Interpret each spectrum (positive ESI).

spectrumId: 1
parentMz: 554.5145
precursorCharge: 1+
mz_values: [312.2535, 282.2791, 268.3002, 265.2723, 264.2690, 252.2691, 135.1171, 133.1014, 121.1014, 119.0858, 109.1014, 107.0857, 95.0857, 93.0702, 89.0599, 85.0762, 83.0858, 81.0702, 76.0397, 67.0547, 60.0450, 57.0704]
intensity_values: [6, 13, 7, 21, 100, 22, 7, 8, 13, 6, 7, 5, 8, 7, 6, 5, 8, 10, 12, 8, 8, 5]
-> Composition C34H68NO4+; not identified further. Confidence 1.00. RT = 7.4 min

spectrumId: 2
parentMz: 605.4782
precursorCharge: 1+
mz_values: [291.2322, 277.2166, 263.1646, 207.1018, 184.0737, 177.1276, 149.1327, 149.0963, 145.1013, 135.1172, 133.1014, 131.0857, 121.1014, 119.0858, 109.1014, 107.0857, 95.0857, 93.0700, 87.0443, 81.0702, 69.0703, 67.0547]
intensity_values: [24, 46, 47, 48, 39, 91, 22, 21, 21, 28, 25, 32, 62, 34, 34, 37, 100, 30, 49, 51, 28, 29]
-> Formula only (level 4): C37H64O6, [M+H]+. RT = 6.8 min

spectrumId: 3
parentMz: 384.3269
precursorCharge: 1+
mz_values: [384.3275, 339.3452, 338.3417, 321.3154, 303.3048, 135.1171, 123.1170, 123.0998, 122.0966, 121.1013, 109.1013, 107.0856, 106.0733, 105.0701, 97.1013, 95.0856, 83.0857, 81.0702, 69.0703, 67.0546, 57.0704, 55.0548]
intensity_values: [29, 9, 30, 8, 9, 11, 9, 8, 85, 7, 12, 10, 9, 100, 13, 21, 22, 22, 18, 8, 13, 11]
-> [M+H]+ of C26H41NO. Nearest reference: FA 18:2 amide of phenethylamine; the fit is partial. The chain is known only by its carbons and double bonds. Class: N-acyl amide. RT = 6.9 min

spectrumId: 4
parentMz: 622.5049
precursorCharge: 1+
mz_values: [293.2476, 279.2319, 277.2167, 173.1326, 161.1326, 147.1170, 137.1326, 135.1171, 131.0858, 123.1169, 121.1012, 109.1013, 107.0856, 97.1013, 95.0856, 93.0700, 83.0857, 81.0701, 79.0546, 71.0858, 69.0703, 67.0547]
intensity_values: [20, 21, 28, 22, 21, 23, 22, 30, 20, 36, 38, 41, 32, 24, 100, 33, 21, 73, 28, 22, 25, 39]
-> Ion formula probably C37H68NO6+. Confidence 0.53. RT = 7.1 min.
Possible structures for C37H64O6 [M+NH4]+ (probability): 0.10 CCCCCC1OC1CC=CCCCCCCCC(=O)OCOC(=O)CCCCCCCC=CCC1OC1CCCCC; 0.04 CCCCCCCCCCC(O)C1CCC(C2CCC(C3CCC(CCCCCCCCCC4=CC(C)OC4=O)O3)O2)O1; 0.04 Chamuvarinin, CCCCCCC1CCCC(C2CCC(C3CCC(C(O)CCCCCCCCCCCCC4=CC(C)OC4=O)O3)O2)O1; 0.04 CCCCCCCCCCC(O)C1CCC(C2CCC(C(O)CCCCCCCCCC=CCC3=CC(C)OC3=O)O2)O1; 0.03 CCCCCCCCCCCCC(O)C1CCC(C2CCC(CC=CCCCCCCC(O)CC3=CC(C)OC3=O)O2)O1; 0.75 other

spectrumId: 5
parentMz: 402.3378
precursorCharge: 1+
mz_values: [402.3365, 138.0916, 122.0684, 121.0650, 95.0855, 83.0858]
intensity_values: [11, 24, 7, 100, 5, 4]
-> Likely formula C26H43NO2 ([M+H]+, ion C26H44NO2+). Class: Phenols. Confidence 0.92. RT = 6.6 min

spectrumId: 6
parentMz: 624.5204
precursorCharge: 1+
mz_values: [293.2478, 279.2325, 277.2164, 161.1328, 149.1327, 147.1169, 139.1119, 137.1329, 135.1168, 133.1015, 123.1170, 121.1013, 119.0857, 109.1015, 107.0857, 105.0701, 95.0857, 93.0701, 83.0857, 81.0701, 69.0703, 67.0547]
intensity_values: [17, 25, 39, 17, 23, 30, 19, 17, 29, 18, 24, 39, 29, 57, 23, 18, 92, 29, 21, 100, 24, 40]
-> Likely formula C37H66O6 ([M+NH4]+, ion C37H70NO6+). Confidence 0.77. RT = 7.6 min

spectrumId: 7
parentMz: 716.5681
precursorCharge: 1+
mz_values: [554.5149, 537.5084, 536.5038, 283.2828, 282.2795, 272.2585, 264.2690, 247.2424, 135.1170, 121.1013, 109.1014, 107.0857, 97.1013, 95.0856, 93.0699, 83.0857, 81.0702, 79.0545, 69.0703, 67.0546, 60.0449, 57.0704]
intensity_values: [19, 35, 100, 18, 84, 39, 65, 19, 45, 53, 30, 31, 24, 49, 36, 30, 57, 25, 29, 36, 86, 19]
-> [M+H]+ of HexCer 34:1;O3, C40H77NO9. Confidence 0.93. RT = 7.7 min

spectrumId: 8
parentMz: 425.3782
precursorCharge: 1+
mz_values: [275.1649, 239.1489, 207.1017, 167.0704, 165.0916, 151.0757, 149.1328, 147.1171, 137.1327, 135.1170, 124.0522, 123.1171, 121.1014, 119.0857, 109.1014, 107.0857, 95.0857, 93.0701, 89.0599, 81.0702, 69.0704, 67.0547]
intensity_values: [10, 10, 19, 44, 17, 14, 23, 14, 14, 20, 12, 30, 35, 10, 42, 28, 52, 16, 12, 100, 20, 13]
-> Composition C30H49O+; not identified further. Confidence 1.00. RT = 7.4 min

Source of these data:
Source: Mus musculus
MS platform: Q Exactive
Material: feces
Method: C18 positive mode DDA Q Exactive
Study: Maternal Infant Mouse Antibiotics
